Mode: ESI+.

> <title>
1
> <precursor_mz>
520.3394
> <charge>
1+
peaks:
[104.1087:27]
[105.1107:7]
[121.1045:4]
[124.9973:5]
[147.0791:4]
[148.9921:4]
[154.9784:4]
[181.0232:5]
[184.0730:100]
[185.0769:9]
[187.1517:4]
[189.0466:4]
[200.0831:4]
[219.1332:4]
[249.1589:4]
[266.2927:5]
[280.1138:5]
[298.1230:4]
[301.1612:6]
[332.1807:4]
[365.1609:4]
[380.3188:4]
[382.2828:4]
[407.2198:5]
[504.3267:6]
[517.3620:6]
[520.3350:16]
Lipid: LPC 18:2 (C26H50NO7P, [M+H]+). The chain is known only by its carbons and double bonds. Retention time: 8.9 min.
Annotated peaks: 520.3350: C26H51NO7P+ (precursor); 407.2198: C19H36O7P+; 380.3188: C23H42NO3+; 184.0730: C5H15NO4P+

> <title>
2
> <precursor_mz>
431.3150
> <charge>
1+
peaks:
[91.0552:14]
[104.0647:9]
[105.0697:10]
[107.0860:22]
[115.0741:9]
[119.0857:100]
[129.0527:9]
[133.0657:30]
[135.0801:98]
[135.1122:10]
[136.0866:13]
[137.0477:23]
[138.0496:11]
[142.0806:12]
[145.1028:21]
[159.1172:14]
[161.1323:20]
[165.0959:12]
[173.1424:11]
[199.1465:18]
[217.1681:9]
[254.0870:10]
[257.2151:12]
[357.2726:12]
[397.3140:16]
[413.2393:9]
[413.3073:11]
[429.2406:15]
The ion is C27H43O4+. (p = 0.93). Retention time: 7.7 min.
Annotated peaks: 413.3073: C27H41O3+ loss of H2O; 161.1323: C12H17+; 159.1172: C12H15+; 135.0801: C9H11O+; 133.0657: C9H9O+; 119.0857: C9H11+; 107.0860: C8H11+; 105.0697: C8H9+; 91.0552: C7H7+

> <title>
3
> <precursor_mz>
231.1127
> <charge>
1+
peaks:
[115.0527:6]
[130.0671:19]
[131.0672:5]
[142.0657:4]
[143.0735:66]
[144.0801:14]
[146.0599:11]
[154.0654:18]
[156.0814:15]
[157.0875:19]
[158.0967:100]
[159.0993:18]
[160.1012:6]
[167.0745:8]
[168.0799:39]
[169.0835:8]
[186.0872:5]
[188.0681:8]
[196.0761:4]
Tentative: Tetrahydroharman-3-carboxylic acid (C13H14N2O2, [M+H]+), c12ccccc1c1c([nH]2)C(C)NC(C(=O)O)C1, or a close isomer. (Alkaloids and derivatives / Harmala alkaloids). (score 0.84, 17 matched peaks). Retention time: 2.8 min.
Annotated peaks: 196.0761: C13H10NO+ loss of H2O + NH3; 168.0799: C12H10N+ loss of CH5NO2; 158.0967: C11H12N+ loss of C2H3NO2; 156.0814: C11H10N+ loss of C2H5NO2; 154.0654: C11H8N+ loss of C2H7NO2; 146.0599: C9H8NO+ loss of C4H7NO; 144.0801: C10H10N+ loss of C3H5NO2; 143.0735: C10H9N+•; 142.0657: C10H8N+ loss of C3H7NO2

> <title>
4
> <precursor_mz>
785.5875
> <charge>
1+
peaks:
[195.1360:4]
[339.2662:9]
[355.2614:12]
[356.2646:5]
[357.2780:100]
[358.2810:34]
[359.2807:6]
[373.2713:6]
The ion is C48H81O8+. Class: Steroids and steroid derivatives. (p = 1.00). Retention time: 8.5 min.
Annotated peaks: 357.2780: C24H37O2+; 355.2614: C24H35O2+
Candidates for C24H40O4 [2M+H]+, with the chance of each: 30% Deoxycholic acid, CC(CCC(=O)O)C1CCC2C3CCC4CC(O)CCC4(C)C3CC(O)C12C; 13% ChenoDeoxyCholic acid, CC(CCC(=O)O)C1CCC2C3C(O)CC4CC(O)CCC4(C)C3CCC12C; 5% Hyodeoxycholic acid, CC(CCC(=O)O)C1CCC2C3CC(O)C4CC(O)CCC4(C)C3CCC12C; 4% CC(CCC(=O)O)C1CCC2C3CCC4CC(O)CCC4(C)C3C(O)CC12C; 3% 1beta,3alpha-Dihydroxy-5beta-cholan-24-oic Acid, CC(CCC(=O)O)C1CCC2C3CCC4CC(O)CC(O)C4(C)C3CCC12C; 45% not listed

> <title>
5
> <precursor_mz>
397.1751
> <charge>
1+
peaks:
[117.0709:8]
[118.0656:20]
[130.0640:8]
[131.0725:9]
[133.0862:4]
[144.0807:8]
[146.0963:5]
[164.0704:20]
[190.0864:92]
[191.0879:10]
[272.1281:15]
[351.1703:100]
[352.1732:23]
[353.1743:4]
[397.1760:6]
Level 3: C22H24N2O5 | [M+H]+ | Benazeprilat or isomer | O=C(O)C(CCc1ccccc1)NC1CCc2ccccc2N(CC(=O)O)C1=O. Compound class: Organic acids and derivatives / Carboxylic acids and derivatives. Retention time: 4.5 min.
Annotated peaks: 397.1760: C22H25N2O5+ (precursor); 351.1703: C21H23N2O3+ loss of CH2O2; 190.0864: C11H12NO2+; 164.0704: C9H10NO2+; 146.0963: C10H12N+; 144.0807: C10H10N+; 118.0656: C8H8N+; 117.0709: C9H9+

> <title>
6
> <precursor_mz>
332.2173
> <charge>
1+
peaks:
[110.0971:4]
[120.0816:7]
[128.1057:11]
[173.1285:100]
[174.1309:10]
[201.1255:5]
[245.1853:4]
Ion C15H30N3O5+, likely [M+H]+ of C15H29N3O5; structure open. Class: Carboxylic acids and derivatives. (p = 0.95). Retention time: 3.5 min.
Annotated peaks: 245.1853: C12H25N2O3+ loss of C3H5NO2; 173.1285: C8H17N2O2+; 120.0816: C8H10N+; 110.0971: C7H12N+

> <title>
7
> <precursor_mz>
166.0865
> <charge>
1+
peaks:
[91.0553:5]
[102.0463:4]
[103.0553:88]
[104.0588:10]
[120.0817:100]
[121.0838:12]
[M+H]+ of Phenylalanine (C9H11NO2); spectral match. NC(Cc1ccccc1)C(=O)O. (Organic acids and derivatives > Carboxylic acids and derivatives). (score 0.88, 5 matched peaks). Retention time: 0.5 min.
Annotated peaks: 120.0817: C8H10N+ phenylalanine immonium; 103.0553: C8H7+ loss of CH5NO2; 91.0553: C7H7+ benzyl/tropylium

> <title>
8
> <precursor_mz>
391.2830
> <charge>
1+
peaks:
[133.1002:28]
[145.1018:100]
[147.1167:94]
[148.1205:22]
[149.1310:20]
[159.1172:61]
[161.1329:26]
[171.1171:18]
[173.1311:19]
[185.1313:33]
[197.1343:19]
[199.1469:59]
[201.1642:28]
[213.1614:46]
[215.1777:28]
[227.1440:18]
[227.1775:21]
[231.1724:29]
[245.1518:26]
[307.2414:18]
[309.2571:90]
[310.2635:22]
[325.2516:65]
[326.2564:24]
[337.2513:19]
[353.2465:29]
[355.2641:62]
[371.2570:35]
C24H38O4, [M+H]+: 12-Ketolithocholic acid or an isomer (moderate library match). CC(CCC(=O)O)C1CCC2C3CCC4CC(O)CCC4(C)C3CC(=O)C12C. Belongs to Steroids and steroid derivatives. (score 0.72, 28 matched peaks). Retention time: 8.1 min.
Annotated peaks: 355.2641: C24H35O2+ loss of 2 H2O; 337.2513: C24H33O+ loss of 3 H2O; 309.2571: C23H33+ loss of CH6O4; 201.1642: C15H21+; 171.1171: C13H15+; 161.1329: C12H17+; 159.1172: C12H15+; 147.1167: C11H15+; 145.1018: C11H13+

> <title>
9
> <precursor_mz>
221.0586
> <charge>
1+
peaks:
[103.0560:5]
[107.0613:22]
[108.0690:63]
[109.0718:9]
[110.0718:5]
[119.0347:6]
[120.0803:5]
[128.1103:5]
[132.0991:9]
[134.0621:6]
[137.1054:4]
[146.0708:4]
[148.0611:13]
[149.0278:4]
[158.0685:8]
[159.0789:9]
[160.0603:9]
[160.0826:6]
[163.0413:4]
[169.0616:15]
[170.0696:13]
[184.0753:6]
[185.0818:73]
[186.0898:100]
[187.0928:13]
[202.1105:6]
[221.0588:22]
Ion C10H10ClN4+, likely [M+H]+ of C10H9ClN4; structure open. (p = 0.90). Retention time: 0.6 min.
Annotated peaks: 221.0588: C10H10ClN4+ (precursor); 186.0898: C10H10N4+•; 185.0818: C10H9N4+ loss of HCl; 146.0708: C8H8N3+ loss of C2H2ClN; 120.0803: C8H10N+; 119.0347: C5H3N4+; 108.0690: C6H8N2+•; 107.0613: C6H7N2+
Candidates for C10H9ClN4 [M+H]+, with the chance of each: 28% 4-N-(6-chloropyridazin-3-yl)benzene-1,4-diamine, Nc1ccc(Nc2ccc(Cl)nn2)cc1; 4% 4-N-(5-chloropyrimidin-2-yl)benzene-1,4-diamine, Nc1ccc(Nc2ncc(Cl)cn2)cc1; 3% Nc1ccc(Nc2nccc(Cl)n2)cc1 (in silico); 65% not listed

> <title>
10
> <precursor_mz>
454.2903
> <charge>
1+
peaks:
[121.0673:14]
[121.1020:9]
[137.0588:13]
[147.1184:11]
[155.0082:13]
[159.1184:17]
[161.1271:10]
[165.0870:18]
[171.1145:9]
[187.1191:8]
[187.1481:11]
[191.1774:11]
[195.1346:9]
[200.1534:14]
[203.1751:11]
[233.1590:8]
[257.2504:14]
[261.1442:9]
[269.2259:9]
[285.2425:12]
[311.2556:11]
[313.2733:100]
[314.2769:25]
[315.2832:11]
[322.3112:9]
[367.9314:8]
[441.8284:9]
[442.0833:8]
Fragments are those of a lysophosphatidylethanolamine. Mass fits LPE 16:0, C21H44NO7P, as [M+H]+. Retention time: 8.9 min.
Annotated peaks: 313.2733: C19H37O3+; 285.2425: C17H33O3+; 269.2259: C20H29+; 187.1481: C14H19+; 137.0588: C8H9O2+; 121.1020: C9H13+

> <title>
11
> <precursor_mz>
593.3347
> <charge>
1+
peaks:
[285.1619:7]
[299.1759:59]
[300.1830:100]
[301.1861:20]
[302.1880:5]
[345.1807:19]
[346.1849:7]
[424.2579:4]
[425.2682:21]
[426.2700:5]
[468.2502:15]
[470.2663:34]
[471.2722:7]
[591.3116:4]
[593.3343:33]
Ion C33H45N4O6+, likely [M+H]+ of C33H44N4O6; structure open. Class: Tetrapyrroles and derivatives. (p = 0.94). Retention time: 5.7 min.
Annotated peaks: 593.3343: C33H45N4O6+ (precursor); 468.2502: C26H34N3O5+; 345.1807: C19H25N2O4+; 299.1759: C18H23N2O2+; 285.1619: C17H21N2O2+
Candidates for C33H44N4O6 [M+H]+, with the chance of each: 49% Urobilinogen, CCC1=C(C)C(Cc2[nH]c(Cc3[nH]c(CC4NC(=O)C(C)=C4CC)c(C)c3CCC(=O)O)c(CCC(=O)O)c2C)NC1=O; 4% CCC=C(C)C(Cc1[nH]c(C=C2N=C(CC3NC(=O)C(C)=C3CC)C(C)=C2CCC(=O)O)c(CCC(=O)O)c1C)NC=O; 47% not listed

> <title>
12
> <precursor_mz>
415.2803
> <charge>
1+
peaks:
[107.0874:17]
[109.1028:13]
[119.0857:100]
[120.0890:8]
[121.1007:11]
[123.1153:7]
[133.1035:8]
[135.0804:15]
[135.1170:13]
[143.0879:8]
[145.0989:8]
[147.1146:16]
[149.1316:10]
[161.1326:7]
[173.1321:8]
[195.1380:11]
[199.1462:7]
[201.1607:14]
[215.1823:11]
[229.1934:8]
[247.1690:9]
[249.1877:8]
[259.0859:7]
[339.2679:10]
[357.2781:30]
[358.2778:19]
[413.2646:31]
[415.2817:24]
Formula C24H40O4, ion [M+Na]+. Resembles ChenoDeoxyCholic acid (CC(CCC(=O)O)C1CCC2C3C(O)CC4CC(O)CCC4(C)C3CCC12C) but not peak for peak; possibly an isomer. The spectrum does not separate it from CC(CCC(=O)O)C1CCC2C3CCC4C(O)C(O)CCC4(C)C3CCC12C. (Steroids and steroid derivatives). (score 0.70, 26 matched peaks). Retention time: 7.8 min.
Annotated peaks: 415.2817: C24H40NaO4+ (precursor); 195.1380: C12H19O2+; 173.1321: C13H17+; 161.1326: C12H17+; 149.1316: C11H17+; 135.1170: C10H15+; 121.1007: C9H13+; 119.0857: C9H11+

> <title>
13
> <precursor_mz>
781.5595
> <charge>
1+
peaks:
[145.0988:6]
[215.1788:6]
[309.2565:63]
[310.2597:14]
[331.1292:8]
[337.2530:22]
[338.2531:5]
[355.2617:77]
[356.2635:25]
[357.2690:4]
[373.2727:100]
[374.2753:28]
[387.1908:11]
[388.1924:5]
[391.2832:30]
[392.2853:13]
The ion is C48H77O8+. Class: Steroids and steroid derivatives. (p = 1.00). Retention time: 7.9 min.
Annotated peaks: 391.2832: C24H39O4+; 373.2727: C24H37O3+; 355.2617: C24H35O2+; 337.2530: C24H33O+; 309.2565: C23H33+; 215.1788: C16H23+

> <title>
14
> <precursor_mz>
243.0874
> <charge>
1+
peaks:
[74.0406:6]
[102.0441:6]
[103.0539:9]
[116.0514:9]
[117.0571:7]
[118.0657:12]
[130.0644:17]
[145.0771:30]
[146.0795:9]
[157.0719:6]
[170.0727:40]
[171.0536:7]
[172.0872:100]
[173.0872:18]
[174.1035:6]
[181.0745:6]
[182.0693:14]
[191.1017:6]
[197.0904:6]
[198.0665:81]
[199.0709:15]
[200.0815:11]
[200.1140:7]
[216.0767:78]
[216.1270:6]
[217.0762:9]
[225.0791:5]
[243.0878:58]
Formula C12H10N4O2, ion [M+H]+. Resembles lumichrome (Cc1cc2nc3[nH]c(=O)[nH]c(=O)c3nc2cc1C) but not peak for peak; possibly an isomer. Belongs to Organoheterocyclic compounds / Pteridines and derivatives. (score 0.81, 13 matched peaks). Retention time: 4.3 min.
Annotated peaks: 243.0878: C12H11N4O2+ (precursor); 216.0767: C11H10N3O2+ loss of HCN; 200.0815: C11H10N3O+ loss of HNCO; 198.0665: C11H8N3O+ loss of CH3NO; 172.0872: C10H10N3+ loss of C2HNO2; 145.0771: C9H9N2+ loss of C3H2N2O2; 130.0644: C9H8N+; 118.0657: C8H8N+; 103.0539: C8H7+

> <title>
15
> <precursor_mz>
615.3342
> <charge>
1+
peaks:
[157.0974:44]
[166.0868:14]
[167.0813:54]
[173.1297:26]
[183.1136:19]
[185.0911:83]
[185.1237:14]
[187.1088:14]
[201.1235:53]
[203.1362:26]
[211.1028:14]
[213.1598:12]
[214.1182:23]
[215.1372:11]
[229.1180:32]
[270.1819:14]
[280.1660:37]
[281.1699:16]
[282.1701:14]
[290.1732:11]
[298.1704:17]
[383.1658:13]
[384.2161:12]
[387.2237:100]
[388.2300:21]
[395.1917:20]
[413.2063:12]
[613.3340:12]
Ion C27H47N6O10+, likely [M+H]+ of C27H46N6O10; structure open. Class: Polypeptides. (p = 0.93). Retention time: 4.0 min.
Annotated peaks: 413.2063: C18H29N4O7+; 384.2161: C18H30N3O6+; 298.1704: C9H24N5O6+; 280.1660: C14H22N3O3+; 270.1819: C13H24N3O3+; 229.1180: C10H17N2O4+; 214.1182: C9H16N3O3+; 213.1598: C11H21N2O2+; 211.1028: C5H15N4O5+; 201.1235: C9H17N2O3+; 187.1088: C8H15N2O3+; 183.1136: C9H15N2O2+; 173.1297: C8H17N2O2+; 167.0813: C8H11N2O2+; 166.0868: C9H12NO2+; 157.0974: C7H13N2O2+

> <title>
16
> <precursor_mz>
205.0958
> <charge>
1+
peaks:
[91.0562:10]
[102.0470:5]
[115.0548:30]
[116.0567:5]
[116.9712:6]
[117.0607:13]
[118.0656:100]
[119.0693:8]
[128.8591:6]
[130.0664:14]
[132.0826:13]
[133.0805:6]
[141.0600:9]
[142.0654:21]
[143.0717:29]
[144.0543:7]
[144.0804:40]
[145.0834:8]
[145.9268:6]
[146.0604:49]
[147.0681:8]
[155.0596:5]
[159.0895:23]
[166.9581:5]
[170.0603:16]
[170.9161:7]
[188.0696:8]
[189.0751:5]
Formula C11H12N2O2, ion [M+H]+. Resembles Tryptophan (OC(=O)C(N)Cc1c[nH]c2ccccc12) but not peak for peak; possibly an isomer. Class: Organoheterocyclic compounds > Indoles and derivatives. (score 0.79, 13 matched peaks). Retention time: 1.2 min.
Annotated peaks: 188.0696: C11H10NO2+ loss of NH3; 170.0603: C11H8NO+ loss of H2O + NH3; 146.0604: C9H8NO+ loss of C2H5NO; 144.0804: C10H10N+ loss of CH3NO2; 142.0654: C10H8N+ loss of CH5NO2; 130.0664: C9H8N+ loss of C2H5NO2; 118.0656: C8H8N+ loss of C3H5NO2; 115.0548: C9H7+ loss of C2H6N2O2

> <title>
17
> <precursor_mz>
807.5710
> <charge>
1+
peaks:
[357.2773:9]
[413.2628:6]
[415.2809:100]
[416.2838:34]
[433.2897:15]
The ion is C48H80NaO8+. Class: Steroids and steroid derivatives. (p = 1.00). Retention time: 8.4 min.
Annotated peaks: 415.2809: C24H40NaO4+

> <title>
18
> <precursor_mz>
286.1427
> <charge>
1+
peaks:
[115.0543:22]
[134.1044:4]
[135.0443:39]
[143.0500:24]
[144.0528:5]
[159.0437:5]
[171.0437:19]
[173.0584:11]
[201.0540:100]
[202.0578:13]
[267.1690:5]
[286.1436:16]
Tentative: Piperine (C17H19NO3, [M+H]+), O=C(C=CC=Cc1ccc2c(c1)OCO2)N1CCCCC1, or a close isomer. Class: Alkaloids and derivatives. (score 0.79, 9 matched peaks). Retention time: 7.6 min.
Annotated peaks: 286.1436: C17H20NO3+ (precursor); 201.0540: C12H9O3+ loss of C5H11N; 171.0437: C11H7O2+; 159.0437: C10H7O2+; 143.0500: C10H7O+; 135.0443: C8H7O2+; 115.0543: C9H7+

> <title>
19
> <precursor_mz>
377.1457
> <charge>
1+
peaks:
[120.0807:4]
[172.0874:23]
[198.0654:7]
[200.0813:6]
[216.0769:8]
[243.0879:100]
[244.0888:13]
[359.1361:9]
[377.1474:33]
[M+H]+ of C17H20N4O6. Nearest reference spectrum Riboflavin, C(O)(Cn1c2nc(=O)[nH]c(=O)c-2nc2cc(C)c(C)cc21)C(O)C(O)CO; the fit is partial, so an isomer is as likely. (Organoheterocyclic compounds > Pteridines and derivatives). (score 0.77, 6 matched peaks). Retention time: 3.2 min.
Annotated peaks: 377.1474: C17H21N4O6+ (precursor); 359.1361: C17H19N4O5+ loss of H2O; 200.0813: C11H10N3O+; 198.0654: C11H8N3O+; 172.0874: C10H10N3+

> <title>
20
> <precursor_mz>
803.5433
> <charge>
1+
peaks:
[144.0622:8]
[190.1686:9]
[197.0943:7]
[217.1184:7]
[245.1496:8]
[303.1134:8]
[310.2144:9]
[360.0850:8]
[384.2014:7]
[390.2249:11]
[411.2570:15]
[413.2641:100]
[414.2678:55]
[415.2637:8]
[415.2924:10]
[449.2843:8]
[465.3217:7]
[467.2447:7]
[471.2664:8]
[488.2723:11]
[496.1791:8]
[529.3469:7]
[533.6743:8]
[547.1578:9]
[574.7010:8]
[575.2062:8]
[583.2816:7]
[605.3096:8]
The ion is C48H76NaO8+. Class: Steroids and steroid derivatives. (p = 0.94). Retention time: 7.5 min.
Annotated peaks: 605.3096: C34H46NaO8+; 529.3469: C30H50NaO6+; 488.2723: C26H41NaO7+•; 413.2641: C24H38NaO4+; 197.0943: C12H14NaO+

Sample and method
Sample origin: Homo sapiens
Acquired on: maXis
Study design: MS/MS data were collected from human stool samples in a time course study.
Method: maXis instrument, MS/MS
Material: stool
Data set: Human Stool Study from Human Stool
